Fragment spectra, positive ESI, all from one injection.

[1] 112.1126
strong (>30%): 84.0805 [C5H10N+] 112.1131 [C7H14N+ precursor]
medium (5-30%): 55.0537 [C4H7+] 58.0649 [C3H8N+] 70.0648 [C4H8N+]
weak (<5%): 51.0113 65.0377 68.0527 70.9848 82.0641 83.9307 85.0817 87.9941 93.9990 96.0874
Assignment: Composition C7H14N+; not identified further. May be an in-source fragment. Estimated probability 1.00. Eluted at 1.0 min.

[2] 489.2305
strong (>30%): 86.0965 [C5H12N+] 244.0928 [C9H14N3O5+]
medium (5-30%): 70.0648 [C4H8N+] 84.0439 [C4H6NO+] 87.0549 [C3H7N2O+] 102.0549 [C4H8NO2+] 111.0546 [C5H7N2O+] 133.0619 139.0516 141.1017 [C7H13N2O+] 200.1384 203.1016 211.1075 [C10H15N2O3+] 216.0983 [C8H14N3O4+] 217.1185 [C9H17N2O4+] 226.0816 [C9H12N3O4+] 227.0670 228.1318 262.1037 [C9H16N3O6+] 340.1492 357.1739 [C10H25N6O8+] 359.1252
Assignment: C19H33N6O9+; most likely C19H32N6O9 as [M+H]+. No structure assigned. Likely class: Polypeptides. Estimated probability 0.97. Eluted at 2.8 min.
Candidates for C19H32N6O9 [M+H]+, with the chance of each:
CC(C)CC(N)C(=O)NC(CC(N)=O)C(=O)NC(CCC(=O)O)C(=O)NC(CC(N)=O)C(=O)O (in silico), p=9%
CCC(C)C(N)C(=O)NC(CC(N)=O)C(=O)NC(CCC(=O)O)C(=O)NC(CC(N)=O)C(=O)O (in silico), p=4%
something else, p=87%

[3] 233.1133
strong (>30%): 55.0536 [C4H7+] 56.0495 [C3H6N+] 68.0489 [C4H6N+] 70.0281 [C3H4NO+] 72.0799 [C4H10N+] 86.0960 [C5H12N+] 141.1028 [C7H13N2O+]
medium (5-30%): 70.0648 [C4H8N+] 74.0234 [C2H4NO2+] 84.0449 [C4H6NO+] 84.0798 85.0396 [C3H5N2O+] 91.0577 100.0496 110.0744 118.0867 [C5H12NO2+] 118.0912 124.0745 132.0489 135.0316 [C7H5NO2+•] 154.0632 [C8H10O3+•] 187.1120
Assignment: Composition C9H17N2O5+; not identified further. Estimated probability 0.93. Eluted at 2.4 min.

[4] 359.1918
strong (>30%): 70.0646 [C4H8N+] 72.0803 [C4H10N+] 155.0816 [C7H11N2O2+]
medium (5-30%): 71.0678 84.0794 110.0705 [C5H8N3+] 120.0813 [C8H10N+] 127.0866 [C6H11N2O+] 129.1017 [C6H13N2O+] 156.0852 226.1525 254.1536
weak (<5%): 65.0377 74.0231 84.0454 [C4H6NO+] 87.0999 97.0334 169.1322 184.1516 192.0470 225.0120 231.0593
Assignment: C15H27N4O6+; most likely C15H26N4O6 as [M+H]+. No structure assigned. Likely class: Polypeptides. Estimated probability 0.96. Eluted at 3.5 min.
Candidates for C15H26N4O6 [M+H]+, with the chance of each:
CC(C)C(NC(=O)C1CCCN1C(=O)CN)C(=O)NC(CO)C(=O)O (in silico), p=19%
something else, p=81%

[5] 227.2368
strong (>30%): 55.0537 [C4H7+] 69.0699 [C5H9+] 83.0858 [C6H11+]
medium (5-30%): 56.0586 67.0540 [C5H7+] 70.0724 73.0285 81.0704 [C6H9+] 97.1018 [C7H13+] 98.0180 112.1223 120.9530 125.0764 125.1328 [C9H17+] 128.9503 138.9645 145.9305 166.9584 184.9682 185.9797 186.0588 193.9086
Assignment: Composition C15H31O+; not identified further. Estimated probability 0.94. Eluted at 0.4 min.
Candidates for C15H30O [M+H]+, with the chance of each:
3-methyltetradec-2-en-7-ol, CC=C(C)CCCC(O)CCCCCCC, p=15%
pentadec-8-en-7-ol, CCCCCCC=CC(O)CCCCCC, p=5%
2-cyclododecylpropan-1-ol, CC(CO)C1CCCCCCCCCCC1, p=5%
something else, p=75%

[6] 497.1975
strong (>30%): 126.0556 [C6H8NO2+] 138.0552 [C7H8NO2+] 168.0661 [C8H10NO3+] 186.0764 [C8H12NO4+] 204.0871 [C8H14NO5+ HexNAc oxonium]
medium (5-30%): 84.0436 [C4H6NO+] 96.0450 139.0583 144.0655 [C6H10NO3+] 152.0570 276.1068 [C11H18NO7+ (*C1C(CO)OC(O)C(NC(C)=O)C1OC(C)C(=O)O)]
weak (<5%): 70.0644 81.0321 97.0281 98.0602 [C5H8NO+] 109.0275 110.0716 127.0583 169.0706 187.0802 205.0905 222.0961
Assignment: [M+H]+, C19H32N2O13, CC(=O)NC1C(OC2C(CO)OC(O)C(NC(C)=O)C2OC(C)C(=O)O)OC(CO)C(O)C1O, (NAG)(NAM)-None [level 2]. Compound class: Organooxygen compounds. Eluted at 1.5 min.

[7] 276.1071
strong (>30%): 138.0553 [C7H8NO2+] 144.0659 [C6H10NO3+]
medium (5-30%): 55.0173 [C3H3O+] 56.0492 [C3H6N+] 70.0644 [C4H8N+] 81.0327 [C5H5O+] 84.0445 [C4H6NO+] 96.0442 [C5H6NO+] 97.0289 [C5H5O2+] 98.0605 [C5H8NO+] 126.0555 [C6H8NO2+] 139.0584 168.0658 [C8H10NO3+]
weak (<5%): 53.0387 [C4H5+] 60.0437 68.0489 69.0334 69.0573 84.0790 109.0288 127.0393 186.0790
Assignment: Composition C11H18NO7+; not identified further. Likely class: Organooxygen compounds. Estimated probability 1.00. Eluted at 4.1 min.

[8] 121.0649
strong (>30%): 77.0379 [C6H5+] 91.0540 [C7H7+] 93.0695 [C7H9+] 103.0544 [C8H7+] 105.0454 121.0655 [C8H9O+ precursor]
medium (5-30%): 51.0224 [C4H3+] 65.0376 94.0415 95.0483 [C6H7O+] 104.0567
weak (<5%): 50.0142 53.0375 55.0161 62.0138 66.0441 75.0233 78.0451 92.0575 94.0732 102.0459 111.0445
Assignment: Composition C8H9O+; not identified further. Estimated probability 1.00. Eluted at 2.0 min.

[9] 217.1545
strong (>30%): 72.0802 [C4H10N+]
medium (5-30%): 55.0540 [C4H7+] 73.0846 84.0811 [C5H10N+] 86.0964 [C5H12N+]
weak (<5%): 56.0483 69.0684 70.0645 74.0594 84.0457 85.0853 88.0415 93.0470 128.0704 129.0909 129.1009 130.0487 130.0648 132.0110 145.0692 176.1205 181.0837
Assignment: C10H21N2O3+; most likely C10H20N2O3 as [M+H]+. No structure assigned. Likely class: Carboxylic acids and derivatives. Estimated probability 0.94. Eluted at 3.1 min.
Candidates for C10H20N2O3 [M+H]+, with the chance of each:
Valylvaline, CC(C)C(N)C(=O)NC(C(=O)O)C(C)C, p=18%
2-(2-aminopentanoylamino)-3-methylbutanoic acid, CCCC(N)C(=O)NC(C(=O)O)C(C)C, p=4%
something else, p=78%

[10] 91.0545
strong (>30%): 65.0384 [C5H5+] 91.0548 [C7H7+ precursor]
medium (5-30%): 51.0116 63.0218
weak (<5%): 51.0235 [C4H3+] 61.0072 62.0140
Assignment: Composition C7H7+; not identified further. Estimated probability 0.99. Eluted at 3.6 min.

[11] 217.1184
strong (>30%): 70.0644 [C4H8N+]
medium (5-30%): 60.0440 [C2H6NO+] 71.0679 72.0796 84.0440 [C4H6NO+] 84.0800 [C5H10N+] 125.0354 126.0558 [C6H8NO2+] 153.0661 [C7H9N2O2+] 158.0931 171.0769 [C7H11N2O3+] 175.1203 199.0713
weak (<5%): 56.0495 [C3H6N+] 60.0544 111.0550 [C5H7N2O+] 113.0708 115.0863 127.0593 130.0983 154.0508 181.0605
Assignment: C9H17N2O4+; most likely C9H16N2O4 as [M+H]+. No structure assigned. Likely class: Carboxylic acids and derivatives. Estimated probability 0.95. Eluted at 1.3 min.

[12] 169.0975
strong (>30%): 70.0646 [C4H8N+] 169.0972 [C8H13N2O2+ precursor]
medium (5-30%): 72.0439 [C3H6NO+] 96.0815 [C6H10N+] 98.0597 [C5H8NO+] 141.1026 [C7H13N2O+]
weak (<5%): 71.0675 113.1076 120.0817 125.1079 126.0581 126.0951 149.9690 152.0739 167.0835
Assignment: Composition C8H13N2O2+; not identified further. Likely class: Carboxylic acids and derivatives. Estimated probability 1.00. Eluted at 4.9 min.

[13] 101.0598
strong (>30%): 55.0536 [C4H7+] 56.0493 59.0483 [C3H7O+]
medium (5-30%): 72.0799 83.0484 [C5H7O+] 101.0595 [C5H9O2+ precursor]
weak (<5%): 53.0378 57.0321 57.0450 57.0514 58.0363 70.0635 73.0828 82.0660 84.0538 84.0793
Assignment: C5H9O2+; most likely C5H8O2 as [M+H]+. No structure assigned. Estimated probability 0.98. Eluted at 1.3 min.
Candidates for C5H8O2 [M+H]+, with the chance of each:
5-valerolactone, O=C1CCCCO1, p=49%
4-pentenoic acid, C=CCCC(=O)O, p=5%
Gamma-Valerolactone, CC1CCC(=O)O1, p=5%
Glutaraldehyde, O=CCCCC=O, p=3%
something else, p=38%

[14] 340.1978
strong (>30%): 70.0639 110.0725 227.1132 [C9H15N4O3+]
medium (5-30%): 78.0335 [C5H4N+] 83.0598 [C4H7N2+] 84.0438 [C4H6NO+] 84.0800 [C5H10N+] 84.9593 93.0446 [C5H5N2+] 108.0427 116.0742 119.0331 [C4H7O4+] 120.0801 [C8H10N+] 129.1027 [C6H13N2O+] 138.0615 147.1142 148.0388 [C8H6NO2+] 148.0857 166.0612 [C7H8N3O2+] 175.1146 192.0319 244.1636
Assignment: Composition C15H26N5O4+; not identified further. Estimated probability 0.91. Eluted at 5.0 min.
Candidates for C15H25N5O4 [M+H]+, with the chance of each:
CCC(C)C(N)C(=O)NC(Cc1cnc[nH]1)C(=O)NC(C)C(=O)O, p=5%
CC(C)CC(N)C(=O)NC(C)C(=O)NC(Cc1cnc[nH]1)C(=O)O, p=5%
CC(C)CC(N)C(=O)NC(Cc1cnc[nH]1)C(=O)NC(C)C(=O)O, p=4%
CC(C)CC(NC(=O)C(C)NC(=O)C(N)Cc1cnc[nH]1)C(=O)O, p=3%
something else, p=83%

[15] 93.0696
strong (>30%): 77.0386 [C6H5+] 91.0542
medium (5-30%): 48.9582 51.0216 53.0380 [C4H5+] 66.0481 78.0415 79.9882
Assignment: Composition C7H9+; not identified further. May be an in-source fragment. Estimated probability 1.00. Eluted at 3.6 min.

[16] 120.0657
strong (>30%): 56.0487 [C3H6N+] 74.0595 [C3H8NO+]
medium (5-30%): 57.0332 [C3H5O+] 58.0645 [C3H8N+] 84.0440 [C4H6NO+] 102.0560 102.0919
weak (<5%): 57.0529 59.0691 60.0769 75.0620 76.0398 85.0465 91.0594 120.0642 [C4H10NO3+ precursor]
Assignment: C4H10NO3+; most likely C4H9NO3 as [M+H]+. No structure assigned. Likely class: Carboxylic acids and derivatives. Estimated probability 0.98. Eluted at 1.2 min.
Candidates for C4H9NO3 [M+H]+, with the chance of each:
threonine, CC(O)C(N)C(=O)O, p=16%
something else, p=84%

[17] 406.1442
strong (>30%): 84.0436 [C4H6NO+] 102.0557 [C4H8NO2+] 148.0609 [C5H10NO4+] 231.0977 [C9H15N2O5+]
medium (5-30%): 56.0477 70.0659 [C4H8N+] 84.0806 [C5H10N+] 85.0283 [C4H5O2+] 85.0466 130.0524 [C8H6N2+•] 132.1028 [C6H14NO2+] 142.9394 167.0836 195.0782 [C12H9N3+•] 213.0890 [C12H11N3O+•] 241.0849 [C13H11N3O2+•] 242.0824 [C14H12NO3+] 248.1609 256.0485 259.0917 [C10H15N2O6+] 260.1099 [C6H18N3O8+] 329.6640
Assignment: C15H24N3O10+; most likely C15H23N3O10 as [M+H]+. No structure assigned. Estimated probability 0.95. Eluted at 1.6 min.
Candidates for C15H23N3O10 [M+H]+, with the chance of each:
H-Glu-Glu-Glu-OH, NC(CCC(=O)O)C(=O)NC(CCC(=O)O)C(=O)NC(CCC(=O)O)C(=O)O, p=49%
NC(CCC(=O)O)C(=O)OC(=O)CCC(N)C(=O)OC(=O)C(N)CCC(=O)O, p=3%
something else, p=48%

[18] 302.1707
strong (>30%): 70.0646 [C4H8N+] 72.0802 [C4H10N+] 203.1030 [C8H15N2O4+]
medium (5-30%): 55.0527 71.0677 81.0445 [C4H5N2+] 84.0808 [C5H10N+] 86.0965 [C5H12N+] 110.0715 [C5H8N3+] 133.0615 [C4H9N2O3+] 138.0922 [C8H12NO+] 143.0794
weak (<5%): 88.0395 [C3H6NO2+] 98.0227 110.0279 129.1026 [C6H13N2O+] 136.0750 [C8H10NO+] 143.1167 148.0941 171.1143 204.1030 [C12H14NO2+] 280.1717
Assignment: C13H24N3O5+; most likely C13H23N3O5 as [M+H]+. No structure assigned. Estimated probability 0.95. Eluted at 3.2 min.

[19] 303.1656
strong (>30%): 86.0960 [C5H12N+] 133.0607 [C4H9N2O3+] 143.1177 [C7H15N2O+]
medium (5-30%): 55.0533 [C4H7+] 56.0495 [C3H6N+] 68.0484 70.0647 [C4H8N+] 72.0786 82.0644 [C5H8N+] 84.0435 84.0812 [C5H10N+] 87.0555 [C3H7N2O+] 88.0387 [C3H6NO2+] 110.0594 [C6H8NO+] 111.0893 128.0699 [C6H10NO2+] 129.0747 130.0497 [C5H8NO3+] 132.1052 144.0210 174.0964 203.1018 [C8H15N2O4+]
Assignment: C12H23N4O5+; most likely C12H22N4O5 as [M+H]+. No structure assigned. Likely class: Polypeptides. Estimated probability 0.94. Eluted at 2.4 min.
Candidates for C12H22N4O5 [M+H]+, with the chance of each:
Gly-Leu-Asn, CC(C)CC(NC(=O)CN)C(=O)NC(CC(N)=O)C(=O)O, p=11%
Gly-Ile-Asn, CCC(C)C(NC(=O)CN)C(=O)NC(CC(N)=O)C(=O)O, p=4%
something else, p=85%

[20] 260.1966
strong (>30%): 84.0800 [C5H10N+] 86.0961 [C5H12N+] 132.1024 [C6H14NO2+]
medium (5-30%): 56.0494 [C3H6N+] 69.0693 [C5H9+] 84.0437 [C4H6NO+] 85.0838 129.1031 [C6H13N2O+] 130.0498 [C5H8NO3+] 147.1129 [C6H15N2O2+] 213.1238
weak (<5%): 67.0538 69.0556 70.0664 87.0985 101.1056 133.1044 147.0771 [C5H11N2O3+] 148.0596 195.1142 214.1251 243.1670
Assignment: C12H26N3O3+; most likely C12H25N3O3 as [M+H]+. No structure assigned. Likely class: Carboxylic acids and derivatives. Estimated probability 0.94. Eluted at 1.9 min.

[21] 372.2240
strong (>30%): 70.0648 [C4H8N+] 72.0797 84.0433 84.0797 86.0955 [C5H12N+] 147.1131 [C6H15N2O2+] 181.0983 [C9H13N2O2+] 208.1082 [C10H14N3O2+] 244.1659 [C11H22N3O3+] 354.2147 [C16H28N5O4+] 355.1991 [C16H27N4O5+]
medium (5-30%): 74.0056 83.0616 98.0242 [C4H4NO2+] 99.0944 112.0493 155.0818 [C7H11N2O2+] 180.1107 182.1297 [C9H16N3O+] 201.1327 257.0793 327.2076
Assignment: Composition C16H30N5O5+; not identified further. Estimated probability 0.99. Eluted at 2.9 min.
Candidates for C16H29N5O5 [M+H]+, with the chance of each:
prolylglutaminyllysine, NCCCCC(NC(=O)C(CCC(N)=O)NC(=O)C1CCCN1)C(=O)O, p=8%
Gln-Pro-Lys, NCCCCC(NC(=O)C1CCCN1C(=O)C(N)CCC(N)=O)C(=O)O, p=4%
something else, p=88%

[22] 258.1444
strong (>30%): 84.0440 [C4H6NO+] 84.0802 [C5H10N+] 129.1024 [C6H13N2O+]
medium (5-30%): 56.0488 [C3H6N+] 102.0551 [C4H8NO2+] 130.0865 [C6H12NO2+] 147.1127 [C6H15N2O2+] 157.0984 195.1136 [C10H15N2O2+] 258.1452 [C11H20N3O4+ precursor]
weak (<5%): 85.0651 85.0835 86.0964 101.1068 112.0754 130.1056 155.0819 199.1069 222.1236 [C11H16N3O2+] 223.1074 240.1334 241.1173 [C11H17N2O4+]
Assignment: Composition C11H20N3O4+; not identified further. Likely class: Carboxylic acids and derivatives. Estimated probability 1.00. Eluted at 1.3 min.

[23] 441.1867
strong (>30%): 120.0813 [C8H10N+] 138.0551 [C7H8NO2+] 166.0870 [C9H12NO2+] 168.0658 [C8H10NO3+] 186.0766 [C8H12NO4+] 276.1075 [C11H18NO7+]
medium (5-30%): 84.0436 [C4H6NO+] 96.0442 [C5H6NO+] 98.0618 103.0539 [C8H7+] 109.0306 121.0846 126.0551 [C6H8NO2+] 139.0599 144.0655 [C6H10NO3+] 277.1103
weak (<5%): 69.0327 [C4H5O+] 83.0352 98.0233 [C4H4NO2+] 145.0683 169.0682 187.0786
Assignment: C20H29N2O9+; most likely C20H28N2O9 as [M+H]+. No structure assigned. Estimated probability 0.97. Eluted at 3.9 min.

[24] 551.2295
strong (>30%): 60.0438 [C2H6NO+] 74.0594 [C3H8NO+] 84.0438 [C4H6NO+] 102.0553 [C4H8NO2+] 203.1035 216.0974 [C8H14N3O4+] 217.0821 [C8H13N2O5+] 231.0974 [C9H15N2O5+] 321.1397 [C11H21N4O7+]
medium (5-30%): 101.0698 105.0660 [C3H9N2O2+] 106.0502 [C3H8NO3+] 126.0553 [C6H8NO2+] 130.0497 [C5H8NO3+] 140.0712 [C7H10NO2+] 145.0597 199.0703 [C6H9N5O3+•] 217.0988 234.1076 [C8H16N3O5+] 286.1028 [C11H16N3O6+] 303.1296 304.1143 [C11H18N3O7+]
Assignment: C20H35N6O12+; most likely C20H34N6O12 as [M+H]+. No structure assigned. Likely class: Carboxylic acids and derivatives. Estimated probability 0.99. Eluted at 1.3 min.
Candidates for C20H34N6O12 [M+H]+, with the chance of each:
CC(O)C(N)C(=O)NC(CCC(=O)O)C(=O)NC(CO)C(=O)NC(CCC(N)=O)C(=O)NC(CO)C(=O)O (in silico), p=11%
something else, p=89%

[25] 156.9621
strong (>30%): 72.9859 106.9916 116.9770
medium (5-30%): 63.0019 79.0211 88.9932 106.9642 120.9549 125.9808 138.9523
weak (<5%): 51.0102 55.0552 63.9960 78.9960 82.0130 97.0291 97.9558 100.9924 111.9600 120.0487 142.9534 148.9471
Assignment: No annotation. Eluted at 0.9 min.

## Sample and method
Source: Pseudomonas aeruginosa
Acquired on: timsTOF Pro
Study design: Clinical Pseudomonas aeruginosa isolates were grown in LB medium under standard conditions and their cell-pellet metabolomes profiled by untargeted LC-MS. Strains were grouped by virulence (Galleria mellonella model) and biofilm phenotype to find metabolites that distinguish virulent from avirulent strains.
Extract: methanol
Material: bacterial cell pellet
Time: grown to OD600 about 2
Medium: LB medium
Method: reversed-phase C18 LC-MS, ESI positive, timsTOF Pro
Strain: isolate ZG316717
Title: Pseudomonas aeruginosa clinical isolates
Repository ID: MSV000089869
